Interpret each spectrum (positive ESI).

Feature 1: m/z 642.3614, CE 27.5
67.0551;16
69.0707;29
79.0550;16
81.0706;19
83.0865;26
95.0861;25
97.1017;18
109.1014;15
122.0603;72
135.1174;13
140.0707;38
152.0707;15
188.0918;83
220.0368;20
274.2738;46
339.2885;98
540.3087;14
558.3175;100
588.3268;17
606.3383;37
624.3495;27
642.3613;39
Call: Formula only (level 4): C29H56NO12P, [M+H]+.
Annotated peaks: 642.3613: C29H57NO12P+ (precursor); 624.3495: C29H55NO11P+ (H2O lost); 606.3383: C29H53NO10P+ (2 H2O lost); 540.3087: C28H47NO7P+ (CH10O5 lost); 339.2885: C21H39O3+; 274.2738: C16H36NO2+; 220.0368: C7H11NO5P+; 188.0918: C8H14NO4+; 152.0707: C8H10NO2+; 140.0707: C7H10NO2+; 135.1174: C10H15+; 122.0603: C7H8NO+; 109.1014: C8H13+; 97.1017: C7H13+; 95.0861: C7H11+; 83.0865: C6H11+; 81.0706: C6H9+; 79.0550: C6H7+; 69.0707: C5H9+; 67.0551: C5H7+

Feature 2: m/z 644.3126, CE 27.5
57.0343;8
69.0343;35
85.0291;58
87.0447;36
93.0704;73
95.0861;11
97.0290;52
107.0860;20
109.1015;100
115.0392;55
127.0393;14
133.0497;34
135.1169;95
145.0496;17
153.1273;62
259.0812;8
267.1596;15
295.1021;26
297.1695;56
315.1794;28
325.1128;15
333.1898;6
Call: Likely formula C27H46O16 ([M+NH4]+, ion C27H50NO16+).
Annotated peaks: 333.1898: C16H29O7+; 325.1128: C12H21O10+; 315.1794: C16H27O6+; 297.1695: C16H25O5+; 295.1021: C11H19O9+; 267.1596: C15H23O4+; 259.0812: C11H15O7+; 153.1273: C10H17O+; 145.0496: C6H9O4+; 135.1169: C10H15+; 133.0497: C5H9O4+; 127.0393: C6H7O3+; 115.0392: C5H7O3+; 109.1015: C8H13+; 107.0860: C8H11+; 97.0290: C5H5O2+; 95.0861: C7H11+; 93.0704: C7H9+; 87.0447: C4H7O2+; 85.0291: C4H5O2+; 69.0343: C4H5O+; 57.0343: C3H5O+

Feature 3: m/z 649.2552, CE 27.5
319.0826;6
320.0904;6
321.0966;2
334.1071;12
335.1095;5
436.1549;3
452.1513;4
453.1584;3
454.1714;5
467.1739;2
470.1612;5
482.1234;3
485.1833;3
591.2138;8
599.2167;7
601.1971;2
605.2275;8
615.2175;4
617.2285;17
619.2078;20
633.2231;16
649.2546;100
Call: The ion is C38H37N2O8+.
Annotated peaks: 649.2546: C38H37N2O8+ (precursor); 633.2231: C37H33N2O8+ (CH4 lost); 619.2078: C36H31N2O8+ (C2H6 lost); 617.2285: C37H33N2O7+ (CH4O lost); 605.2275: C36H33N2O7+ (C2H4O lost); 601.1971: C36H29N2O7+ (C2H8O lost); 599.2167: C37H31N2O6+ (CH6O2 lost); 591.2138: C35H31N2O7+ (C3H6O lost); 485.1833: C29H27NO6+•; 482.1234: C28H20NO7+ (C10H17NO lost); 470.1612: C28H24NO6+ (C10H13NO2 lost); 454.1714: C36H22+•; 453.1584: C31H21N2O2+ (C7H16O6 lost); 452.1513: C28H22NO5+ (C10H15NO3 lost); 436.1549: C28H22NO4+; 334.1071: C20H16NO4+; 320.0904: C16H16O7+•; 319.0826: C16H15O7+

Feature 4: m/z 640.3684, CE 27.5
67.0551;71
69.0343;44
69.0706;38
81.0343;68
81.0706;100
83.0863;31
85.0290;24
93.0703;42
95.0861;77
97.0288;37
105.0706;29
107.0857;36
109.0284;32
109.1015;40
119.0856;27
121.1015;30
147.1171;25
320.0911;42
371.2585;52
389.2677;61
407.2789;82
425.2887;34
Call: Ion formula probably C33H54NO11+.
Annotated peaks: 425.2887: C24H41O6+; 407.2789: C24H39O5+; 389.2677: C24H37O4+; 371.2585: C24H35O3+; 320.0911: C19H14NO4+; 147.1171: C11H15+; 121.1015: C9H13+; 119.0856: C9H11+; 109.1015: C8H13+; 109.0284: C6H5O2+; 107.0857: C8H11+; 105.0706: C8H9+; 97.0288: C5H5O2+; 95.0861: C7H11+; 93.0703: C7H9+; 85.0290: C4H5O2+; 83.0863: C6H11+; 81.0706: C6H9+; 81.0343: C5H5O+; 69.0706: C5H9+; 69.0343: C4H5O+; 67.0551: C5H7+

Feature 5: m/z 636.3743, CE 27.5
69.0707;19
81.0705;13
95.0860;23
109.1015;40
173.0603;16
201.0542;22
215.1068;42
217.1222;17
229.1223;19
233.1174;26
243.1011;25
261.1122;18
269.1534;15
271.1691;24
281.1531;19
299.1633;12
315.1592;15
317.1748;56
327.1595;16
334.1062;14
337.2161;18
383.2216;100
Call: Likely formula C34H50O10 ([M+NH4]+, ion C34H54NO10+).
Annotated peaks: 383.2216: C24H31O4+; 337.2161: C23H29O2+; 334.1062: C20H16NO4+; 327.1595: C20H23O4+; 317.1748: C19H25O4+; 315.1592: C19H23O4+; 299.1633: C19H23O3+; 281.1531: C19H21O2+; 271.1691: C18H23O2+; 269.1534: C18H21O2+; 261.1122: C15H17O4+; 243.1011: C15H15O3+; 233.1174: C14H17O3+; 229.1223: C15H17O2+; 217.1222: C14H17O2+; 215.1068: C14H15O2+; 201.0542: C12H9O3+; 173.0603: C11H9O2+; 109.1015: C8H13+; 95.0860: C7H11+; 81.0705: C6H9+; 69.0707: C5H9+

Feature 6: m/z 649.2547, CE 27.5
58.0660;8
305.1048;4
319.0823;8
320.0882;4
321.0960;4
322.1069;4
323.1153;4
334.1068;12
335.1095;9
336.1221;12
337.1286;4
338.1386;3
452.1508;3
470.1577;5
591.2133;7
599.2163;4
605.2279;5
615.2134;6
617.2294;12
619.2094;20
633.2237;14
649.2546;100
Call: The ion is C38H37N2O8+.
Annotated peaks: 649.2546: C38H37N2O8+ (precursor); 633.2237: C37H33N2O8+ (CH4 lost); 619.2094: C36H31N2O8+ (C2H6 lost); 617.2294: C37H33N2O7+ (CH4O lost); 615.2134: C37H31N2O7+ (CH6O lost); 605.2279: C36H33N2O7+ (C2H4O lost); 599.2163: C37H31N2O6+ (CH6O2 lost); 591.2133: C35H31N2O7+ (C3H6O lost); 452.1508: C28H22NO5+ (C10H15NO3 lost); 338.1386: C20H20NO4+; 337.1286: C17H21O7+; 336.1221: C20H18NO4+; 334.1068: C20H16NO4+; 323.1153: C19H17NO4+•; 322.1069: C19H16NO4+; 321.0960: C16H17O7+; 319.0823: C16H15O7+; 305.1048: C19H15NO3+•; 58.0660: C3H8N+

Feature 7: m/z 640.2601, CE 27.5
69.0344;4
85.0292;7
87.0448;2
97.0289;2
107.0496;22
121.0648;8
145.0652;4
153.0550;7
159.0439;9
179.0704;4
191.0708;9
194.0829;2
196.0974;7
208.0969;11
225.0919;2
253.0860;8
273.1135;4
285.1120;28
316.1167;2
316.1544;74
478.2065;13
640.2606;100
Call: Likely formula C30H41NO14 ([M+H]+, ion C30H42NO14+). Class: Isoquinolines and derivatives.
Annotated peaks: 640.2606: C30H42NO14+ (precursor); 478.2065: C24H32NO9+ (C6H10O5 lost); 316.1544: C18H22NO4+; 285.1120: C17H17O4+; 273.1135: C16H17O4+; 253.0860: C16H13O3+; 208.0969: C11H14NO3+; 196.0974: C10H14NO3+; 191.0708: C11H11O3+; 179.0704: C10H11O3+; 159.0439: C10H7O2+; 153.0550: C8H9O3+; 145.0652: C10H9O+; 121.0648: C8H9O+; 107.0496: C7H7O+; 85.0292: C4H5O2+; 69.0344: C4H5O+

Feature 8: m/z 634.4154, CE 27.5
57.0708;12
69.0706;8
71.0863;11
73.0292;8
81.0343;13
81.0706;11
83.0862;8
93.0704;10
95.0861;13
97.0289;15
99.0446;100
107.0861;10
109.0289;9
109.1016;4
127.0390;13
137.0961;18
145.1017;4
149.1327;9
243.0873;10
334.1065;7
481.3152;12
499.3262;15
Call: Likely formula C32H56O11 ([M+NH4]+, ion C32H60NO11+).
Annotated peaks: 499.3262: C27H47O8+ (C5H13NO3 lost); 243.0873: C11H15O6+; 149.1327: C11H17+; 145.1017: C11H13+; 137.0961: C9H13O+; 127.0390: C6H7O3+; 109.1016: C8H13+; 109.0289: C6H5O2+; 107.0861: C8H11+; 99.0446: C5H7O2+; 97.0289: C5H5O2+; 95.0861: C7H11+; 93.0704: C7H9+; 83.0862: C6H11+; 81.0706: C6H9+; 81.0343: C5H5O+; 73.0292: C3H5O2+; 71.0863: C5H11+; 69.0706: C5H9+; 57.0708: C4H9+

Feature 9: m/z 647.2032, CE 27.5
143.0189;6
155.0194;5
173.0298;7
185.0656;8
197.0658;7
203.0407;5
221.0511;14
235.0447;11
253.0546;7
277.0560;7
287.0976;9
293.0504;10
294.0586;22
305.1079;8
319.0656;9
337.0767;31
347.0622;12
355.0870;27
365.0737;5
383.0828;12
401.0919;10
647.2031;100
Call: Ion C24H39O20+; neutral C24H38O20, RDBE 6; structure open.
Annotated peaks: 647.2031: C24H39O20+ (precursor); 401.0919: C13H21O14+; 383.0828: C13H19O13+; 355.0870: C12H19O12+; 347.0622: C13H15O11+; 337.0767: C12H17O11+; 319.0656: C12H15O10+; 305.1079: C9H21O11+; 294.0586: C10H14O10+•; 293.0504: C10H13O10+; 287.0976: C9H19O10+; 277.0560: C10H13O9+; 253.0546: C8H13O9+; 235.0447: C8H11O8+; 203.0407: C4H11O9+; 197.0658: C6H13O7+; 185.0656: C5H13O7+; 173.0298: C3H9O8+; 155.0194: C3H7O7+; 143.0189: C2H7O7+

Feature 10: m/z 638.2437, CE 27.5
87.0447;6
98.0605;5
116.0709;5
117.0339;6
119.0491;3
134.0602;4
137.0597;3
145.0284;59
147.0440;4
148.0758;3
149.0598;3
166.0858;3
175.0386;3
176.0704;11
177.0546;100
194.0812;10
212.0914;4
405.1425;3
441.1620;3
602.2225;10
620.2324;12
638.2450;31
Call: The ion is C30H40NO14+.
Annotated peaks: 638.2450: C30H40NO14+ (precursor); 620.2324: C30H38NO13+ (H2O lost); 602.2225: C30H36NO12+ (2 H2O lost); 212.0914: C10H14NO4+; 194.0812: C10H12NO3+; 177.0546: C10H9O3+; 176.0704: C10H10NO2+; 145.0284: C9H5O2+; 117.0339: C8H5O+; 116.0709: C5H10NO2+; 98.0605: C5H8NO+; 87.0447: C4H7O2+

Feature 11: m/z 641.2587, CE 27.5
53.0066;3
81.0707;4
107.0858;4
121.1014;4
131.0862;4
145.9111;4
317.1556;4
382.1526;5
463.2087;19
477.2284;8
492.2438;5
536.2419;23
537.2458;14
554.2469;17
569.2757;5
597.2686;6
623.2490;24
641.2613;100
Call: Formula only (level 4): C34H39F2N2O6P, [M+H]+.
Annotated peaks: 641.2613: C34H40F2N2O6P+ (precursor); 623.2490: C34H38F2N2O5P+ (H2O lost); 597.2686: C33H40F2N2O4P+ (CO2 lost); 569.2757: C32H40F2N2O3P+ (C2O3 lost); 81.0707: C6H9+

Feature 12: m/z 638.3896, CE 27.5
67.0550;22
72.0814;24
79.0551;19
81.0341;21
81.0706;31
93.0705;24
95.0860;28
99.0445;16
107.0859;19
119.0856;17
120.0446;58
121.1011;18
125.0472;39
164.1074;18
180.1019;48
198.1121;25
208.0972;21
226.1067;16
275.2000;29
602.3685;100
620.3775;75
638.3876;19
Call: The ion is C34H56NO10+.
Annotated peaks: 638.3876: C34H56NO10+ (precursor); 620.3775: C34H54NO9+ (H2O lost); 602.3685: C34H52NO8+ (2 H2O lost); 275.2000: C18H27O2+; 226.1067: C11H16NO4+; 208.0972: C11H14NO3+; 198.1121: C10H16NO3+; 180.1019: C10H14NO2+; 164.1074: C10H14NO+; 125.0472: C6H7NO2+•; 121.1011: C9H13+; 120.0446: C7H6NO+; 119.0856: C9H11+; 107.0859: C8H11+; 99.0445: C5H7O2+; 95.0860: C7H11+; 93.0705: C7H9+; 81.0706: C6H9+; 81.0341: C5H5O+; 79.0551: C6H7+; 72.0814: C4H10N+; 67.0550: C5H7+

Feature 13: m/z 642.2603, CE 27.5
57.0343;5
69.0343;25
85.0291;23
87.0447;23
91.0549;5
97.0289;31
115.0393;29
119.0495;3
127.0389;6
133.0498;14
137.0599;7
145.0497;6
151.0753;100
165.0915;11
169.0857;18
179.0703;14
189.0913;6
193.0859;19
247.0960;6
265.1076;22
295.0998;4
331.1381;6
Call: Likely formula C26H40O17 ([M+NH4]+, ion C26H44NO17+).
Annotated peaks: 331.1381: C15H23O8+; 265.1076: C14H17O5+; 247.0960: C14H15O4+; 193.0859: C11H13O3+; 189.0913: C12H13O2+; 179.0703: C10H11O3+; 169.0857: C9H13O3+; 165.0915: C10H13O2+; 151.0753: C9H11O2+; 145.0497: C6H9O4+; 137.0599: C8H9O2+; 133.0498: C5H9O4+; 127.0389: C6H7O3+; 115.0393: C5H7O3+; 97.0289: C5H5O2+; 91.0549: C7H7+; 87.0447: C4H7O2+; 85.0291: C4H5O2+; 69.0343: C4H5O+; 57.0343: C3H5O+

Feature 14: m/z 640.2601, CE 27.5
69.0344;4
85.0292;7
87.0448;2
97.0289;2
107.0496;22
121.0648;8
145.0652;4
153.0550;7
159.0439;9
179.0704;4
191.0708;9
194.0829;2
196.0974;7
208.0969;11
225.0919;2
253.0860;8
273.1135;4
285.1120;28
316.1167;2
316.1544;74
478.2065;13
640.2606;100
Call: Likely formula C30H41NO14 ([M+H]+, ion C30H42NO14+). Class: Isoquinolines and derivatives.
Annotated peaks: 640.2606: C30H42NO14+ (precursor); 478.2065: C24H32NO9+ (C6H10O5 lost); 316.1544: C18H22NO4+; 285.1120: C17H17O4+; 273.1135: C16H17O4+; 253.0860: C16H13O3+; 208.0969: C11H14NO3+; 196.0974: C10H14NO3+; 191.0708: C11H11O3+; 179.0704: C10H11O3+; 159.0439: C10H7O2+; 153.0550: C8H9O3+; 145.0652: C10H9O+; 121.0648: C8H9O+; 107.0496: C7H7O+; 85.0292: C4H5O2+; 69.0344: C4H5O+

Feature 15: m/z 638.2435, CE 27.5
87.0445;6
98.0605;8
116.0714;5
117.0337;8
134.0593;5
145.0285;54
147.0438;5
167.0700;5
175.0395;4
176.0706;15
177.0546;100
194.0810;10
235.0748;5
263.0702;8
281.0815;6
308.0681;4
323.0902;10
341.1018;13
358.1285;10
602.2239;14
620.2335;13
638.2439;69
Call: The ion is C30H40NO14+.
Annotated peaks: 638.2439: C30H40NO14+ (precursor); 620.2335: C30H38NO13+ (H2O lost); 602.2239: C30H36NO12+ (2 H2O lost); 358.1285: C19H20NO6+; 341.1018: C19H17O6+; 281.0815: C17H13O4+; 263.0702: C17H11O3+; 235.0748: C16H11O2+; 194.0810: C10H12NO3+; 177.0546: C10H9O3+; 176.0706: C10H10NO2+; 175.0395: C10H7O3+; 167.0700: C9H11O3+; 147.0438: C9H7O2+; 145.0285: C9H5O2+; 134.0593: C8H8NO+; 117.0337: C8H5O+; 116.0714: C5H10NO2+; 98.0605: C5H8NO+; 87.0445: C4H7O2+

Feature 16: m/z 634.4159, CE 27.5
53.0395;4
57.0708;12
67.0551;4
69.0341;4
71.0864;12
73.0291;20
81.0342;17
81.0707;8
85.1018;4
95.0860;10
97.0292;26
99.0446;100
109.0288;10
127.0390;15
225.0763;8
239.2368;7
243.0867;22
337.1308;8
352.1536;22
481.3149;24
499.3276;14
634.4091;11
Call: Likely formula C32H56O11 ([M+NH4]+, ion C32H60NO11+).
Annotated peaks: 634.4091: C32H60NO11+ (precursor); 499.3276: C27H47O8+ (C5H13NO3 lost); 243.0867: C11H15O6+; 239.2368: C16H31O+; 225.0763: C11H13O5+; 127.0390: C6H7O3+; 109.0288: C6H5O2+; 99.0446: C5H7O2+; 97.0292: C5H5O2+; 95.0860: C7H11+; 81.0707: C6H9+; 81.0342: C5H5O+; 73.0291: C3H5O2+; 71.0864: C5H11+; 67.0551: C5H7+; 57.0708: C4H9+; 53.0395: C4H5+

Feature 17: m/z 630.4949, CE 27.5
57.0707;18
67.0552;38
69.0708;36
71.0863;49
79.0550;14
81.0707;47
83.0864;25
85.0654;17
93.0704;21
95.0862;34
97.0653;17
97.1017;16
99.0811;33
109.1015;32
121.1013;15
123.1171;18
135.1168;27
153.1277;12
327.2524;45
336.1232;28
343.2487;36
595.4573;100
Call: Likely formula C35H64O8 ([M+NH4]+, ion C35H68NO8+).
Annotated peaks: 595.4573: C35H63O7+ (H2O + NH3 lost); 343.2487: C19H35O5+; 327.2524: C19H35O4+; 153.1277: C10H17O+; 135.1168: C10H15+; 123.1171: C9H15+; 121.1013: C9H13+; 109.1015: C8H13+; 99.0811: C6H11O+; 97.1017: C7H13+; 97.0653: C6H9O+; 95.0862: C7H11+; 93.0704: C7H9+; 85.0654: C5H9O+; 83.0864: C6H11+; 81.0707: C6H9+; 79.0550: C6H7+; 71.0863: C5H11+; 69.0708: C5H9+; 67.0552: C5H7+; 57.0707: C4H9+

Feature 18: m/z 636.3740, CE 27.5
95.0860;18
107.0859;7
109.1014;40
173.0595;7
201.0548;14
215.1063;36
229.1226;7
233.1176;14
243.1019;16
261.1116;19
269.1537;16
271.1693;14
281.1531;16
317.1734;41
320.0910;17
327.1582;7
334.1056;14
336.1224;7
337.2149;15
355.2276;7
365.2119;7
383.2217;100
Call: Likely formula C34H50O10 ([M+NH4]+, ion C34H54NO10+).
Annotated peaks: 383.2217: C24H31O4+; 355.2276: C23H31O3+; 336.1224: C20H18NO4+; 334.1056: C17H18O7+•; 327.1582: C20H23O4+; 320.0910: C19H14NO4+; 281.1531: C19H21O2+; 271.1693: C18H23O2+; 269.1537: C18H21O2+; 261.1116: C15H17O4+; 243.1019: C15H15O3+; 233.1176: C14H17O3+; 229.1226: C15H17O2+; 215.1063: C14H15O2+; 201.0548: C12H9O3+; 173.0595: C11H9O2+; 109.1014: C8H13+; 107.0859: C8H11+; 95.0860: C7H11+

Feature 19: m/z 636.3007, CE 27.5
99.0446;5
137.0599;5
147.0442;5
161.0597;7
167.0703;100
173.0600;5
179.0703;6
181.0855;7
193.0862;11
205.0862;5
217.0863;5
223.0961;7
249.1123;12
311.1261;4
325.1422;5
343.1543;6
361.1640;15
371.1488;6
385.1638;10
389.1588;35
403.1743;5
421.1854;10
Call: Likely formula C32H42O12 ([M+NH4]+, ion C32H46NO12+).
Annotated peaks: 421.1854: C22H29O8+; 403.1743: C22H27O7+; 389.1588: C21H25O7+; 385.1638: C22H25O6+; 371.1488: C21H23O6+; 361.1640: C20H25O6+; 343.1543: C20H23O5+; 249.1123: C14H17O4+; 223.0961: C12H15O4+; 217.0863: C13H13O3+; 205.0862: C12H13O3+; 193.0862: C11H13O3+; 181.0855: C10H13O3+; 179.0703: C10H11O3+; 173.0600: C11H9O2+; 167.0703: C9H11O3+; 161.0597: C10H9O2+; 147.0442: C9H7O2+; 137.0599: C8H9O2+; 99.0446: C5H7O2+
Structure candidates for C32H42O12 [M+NH4]+, most likely first: COc1cc(C(O)C(CO)Oc2c(OC)cc(CC(CO)C(CO)Cc3cc(OC)c(O)c(OC)c3)cc2OC)ccc1O (in silico) (10%); none of these (90%)

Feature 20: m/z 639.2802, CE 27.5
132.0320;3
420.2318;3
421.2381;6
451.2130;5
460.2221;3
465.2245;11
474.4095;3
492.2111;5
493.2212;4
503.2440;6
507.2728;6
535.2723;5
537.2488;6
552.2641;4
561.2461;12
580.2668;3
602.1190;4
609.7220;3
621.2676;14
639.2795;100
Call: Formula only (level 4): C35H41F2N2O5P, [M+H]+.
Annotated peaks: 639.2795: C35H42F2N2O5P+ (precursor); 621.2676: C35H40F2N2O4P+ (H2O lost); 580.2668: C33H39F2N2O3P+•; 132.0320: C7H4N2O+•

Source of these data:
Organism listed for the study: Coptis chinensis
MS platform: Q Exactive
Data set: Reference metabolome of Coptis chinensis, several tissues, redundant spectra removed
